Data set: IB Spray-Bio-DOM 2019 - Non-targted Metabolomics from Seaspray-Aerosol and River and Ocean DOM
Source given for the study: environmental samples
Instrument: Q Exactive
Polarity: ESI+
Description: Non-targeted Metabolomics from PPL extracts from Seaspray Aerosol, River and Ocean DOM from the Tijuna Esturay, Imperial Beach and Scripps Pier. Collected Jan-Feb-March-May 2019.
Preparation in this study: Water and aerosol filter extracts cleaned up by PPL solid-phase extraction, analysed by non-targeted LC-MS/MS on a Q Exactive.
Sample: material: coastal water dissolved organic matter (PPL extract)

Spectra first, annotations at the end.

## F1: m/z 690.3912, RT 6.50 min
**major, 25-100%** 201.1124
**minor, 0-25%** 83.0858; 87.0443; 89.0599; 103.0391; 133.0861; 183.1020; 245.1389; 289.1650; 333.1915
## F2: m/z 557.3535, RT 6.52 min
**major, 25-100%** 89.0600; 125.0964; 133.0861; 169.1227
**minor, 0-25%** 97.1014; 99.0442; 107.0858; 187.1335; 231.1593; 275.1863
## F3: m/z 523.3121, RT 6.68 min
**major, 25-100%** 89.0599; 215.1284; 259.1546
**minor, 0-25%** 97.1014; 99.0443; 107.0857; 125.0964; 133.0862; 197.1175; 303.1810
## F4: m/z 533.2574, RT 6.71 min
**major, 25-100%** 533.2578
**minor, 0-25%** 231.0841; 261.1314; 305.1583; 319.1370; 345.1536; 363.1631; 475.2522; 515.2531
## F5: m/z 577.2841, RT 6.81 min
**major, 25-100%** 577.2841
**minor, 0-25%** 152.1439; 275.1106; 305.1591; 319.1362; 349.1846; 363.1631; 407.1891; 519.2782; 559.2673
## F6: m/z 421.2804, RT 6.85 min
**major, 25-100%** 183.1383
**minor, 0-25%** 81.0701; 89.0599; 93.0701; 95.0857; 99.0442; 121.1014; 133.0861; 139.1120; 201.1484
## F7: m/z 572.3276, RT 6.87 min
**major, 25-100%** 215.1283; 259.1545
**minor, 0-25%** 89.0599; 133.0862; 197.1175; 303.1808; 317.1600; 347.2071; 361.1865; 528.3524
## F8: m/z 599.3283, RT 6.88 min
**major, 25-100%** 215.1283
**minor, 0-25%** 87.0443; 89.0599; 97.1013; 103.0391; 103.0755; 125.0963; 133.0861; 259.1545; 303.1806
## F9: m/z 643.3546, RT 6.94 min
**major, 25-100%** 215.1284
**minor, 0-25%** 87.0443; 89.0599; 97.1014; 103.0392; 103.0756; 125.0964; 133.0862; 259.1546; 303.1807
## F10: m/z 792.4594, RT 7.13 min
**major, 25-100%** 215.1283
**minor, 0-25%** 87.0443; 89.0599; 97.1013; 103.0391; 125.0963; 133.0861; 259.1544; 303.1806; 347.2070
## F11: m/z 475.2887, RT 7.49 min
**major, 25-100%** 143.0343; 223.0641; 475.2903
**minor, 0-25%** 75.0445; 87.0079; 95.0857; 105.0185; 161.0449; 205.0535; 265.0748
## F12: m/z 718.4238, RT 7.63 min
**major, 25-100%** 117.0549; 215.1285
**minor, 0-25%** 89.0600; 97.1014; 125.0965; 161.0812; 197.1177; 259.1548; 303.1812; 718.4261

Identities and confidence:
F1 (690.3912): Likely formula C30H56O16 ([M+NH4]+, ion C30H60NO16+).
Peak formulas, by exact mass: 333.1915 C16H29O7+; 289.1650 C14H25O6+; 245.1389 C12H21O5+; 201.1124 C10H17O4+; 183.1020 C10H15O3+; 103.0391 C4H7O3+; 89.0599 C4H9O2+; 87.0443 C4H7O2+; 83.0858 C6H11+
Structure candidates for C30H56O16 [M+NH4]+, most likely first: O=C(O)CCCCCCC(=O)OCCOCCOCCOCCOCCOCCOCCOCCOCCOCCOCC(=O)O (in silico): 0.16; none of these: 0.84
F2 (557.3535): Likely formula C26H52O12 ([M+H]+, ion C26H53O12+). Class: Fatty Acyls.
Peak formulas, by exact mass: 275.1863 C14H27O5+; 231.1593 C12H23O4+; 187.1335 C10H19O3+; 169.1227 C10H17O2+; 125.0964 C8H13O+; 107.0858 C8H11+; 99.0442 C5H7O2+; 97.1014 C7H13+; 89.0600 C4H9O2+
F3 (523.3121): Composition C25H47O11+; not identified further. Another ion of the same compound would help confirm this.
Peak formulas, by exact mass: 303.1810 C15H27O6+; 259.1546 C13H23O5+; 215.1284 C11H19O4+; 197.1175 C11H17O3+; 125.0964 C8H13O+; 107.0857 C8H11+; 99.0443 C5H7O2+; 97.1014 C7H13+; 89.0599 C4H9O2+
F4 (533.2574): Likely formula C23H42O12 ([M+Na]+, ion C23H42NaO12+). Class: Carboxylic acids and derivatives.
Peak formulas, by exact mass: 533.2578 precursor; 475.2522 C21H40NaO10+ (C2H2O2 lost); 363.1631 C14H28NaO9+; 345.1536 C14H26NaO8+; 319.1370 C12H24NaO8+; 305.1583 C12H26NaO7+; 261.1314 C10H22NaO6+; 231.0841 C8H16NaO6+
F5 (577.2841): Likely formula C25H46O13 ([M+Na]+, ion C25H46NaO13+). Class: Carboxylic acids and derivatives.
Peak formulas, by exact mass: 577.2841 precursor; 519.2782 C23H44NaO11+ (C2H2O2 lost); 407.1891 C16H32NaO10+; 363.1631 C14H28NaO9+; 349.1846 C14H30NaO8+; 319.1362 C12H24NaO8+; 305.1591 C14H25O7+; 275.1106 C10H20NaO7+
F6 (421.2804): Composition C21H41O8+; not identified further. Another ion of the same compound would help confirm this.
Peak formulas, by exact mass: 201.1484 C11H21O3+; 183.1383 C11H19O2+; 139.1120 C9H15O+; 121.1014 C9H13+; 99.0442 C5H7O2+; 95.0857 C7H11+; 93.0701 C7H9+; 89.0599 C4H9O2+; 81.0701 C6H9+
F7 (572.3276): Likely formula C25H46O13 ([M+NH4]+, ion C25H50NO13+).
Peak formulas, by exact mass: 347.2071 C17H31O7+; 303.1808 C15H27O6+; 259.1545 C13H23O5+; 215.1283 C11H19O4+; 197.1175 C11H17O3+; 89.0599 C4H9O2+
F8 (599.3283): Composition C27H51O14+; not identified further. Another ion of the same compound would help confirm this.
Peak formulas, by exact mass: 303.1806 C15H27O6+; 259.1545 C13H23O5+; 215.1283 C11H19O4+; 125.0963 C8H13O+; 103.0755 C5H11O2+; 103.0391 C4H7O3+; 97.1013 C7H13+; 89.0599 C4H9O2+
F9 (643.3546): Composition C29H55O15+; not identified further. Another ion of the same compound would help confirm this.
Peak formulas, by exact mass: 303.1807 C15H27O6+; 259.1546 C13H23O5+; 215.1284 C11H19O4+; 125.0964 C8H13O+; 103.0756 C5H11O2+; 103.0392 C4H7O3+; 97.1014 C7H13+; 89.0599 C4H9O2+; 87.0443 C4H7O2+
F10 (792.4594): Likely formula C35H66O18 ([M+NH4]+, ion C35H70NO18+). Class: Carboxylic acids and derivatives.
Peak formulas, by exact mass: 347.2070 C17H31O7+; 303.1806 C15H27O6+; 259.1544 C13H23O5+; 215.1283 C11H19O4+; 125.0963 C8H13O+; 103.0391 C4H7O3+; 97.1013 C7H13+; 89.0599 C4H9O2+; 87.0443 C4H7O2+
Structure candidates for C35H66O18 [M+NH4]+, most likely first: O=C(O)CCCCCCCC(=O)OCCOCCOCCOCCOCCOCCOCCOCCOCCOCCOCCOCCOCC(=O)O (in silico): 0.15; none of these: 0.85
F11 (475.2887): Likely formula C22H44O9 ([M+Na]+, ion C22H44NaO9+). Another ion of the same compound would help confirm this.
Peak formulas, by exact mass: 475.2903 precursor; 161.0449 C6H9O5+; 143.0343 C6H7O4+; 105.0185 C3H5O4+; 95.0857 C7H11+; 87.0079 C3H3O3+; 75.0445 C3H7O2+
F12 (718.4238): Likely formula C32H60O16 ([M+NH4]+, ion C32H64NO16+). Class: Carboxylic acids and derivatives.
Peak formulas, by exact mass: 718.4261 precursor; 303.1812 C15H27O6+; 259.1548 C13H23O5+; 215.1285 C11H19O4+; 197.1177 C11H17O3+; 161.0812 C7H13O4+; 125.0965 C8H13O+; 117.0549 C5H9O3+; 97.1014 C7H13+; 89.0600 C4H9O2+
Structure candidates for C32H60O16 [M+NH4]+, most likely first: COC(=O)COCCOCCOCCOCCOCCOCCOCCOCCOCCOCCOC(=O)CCCCCCCC(=O)O (in silico): 0.10; none of these: 0.90
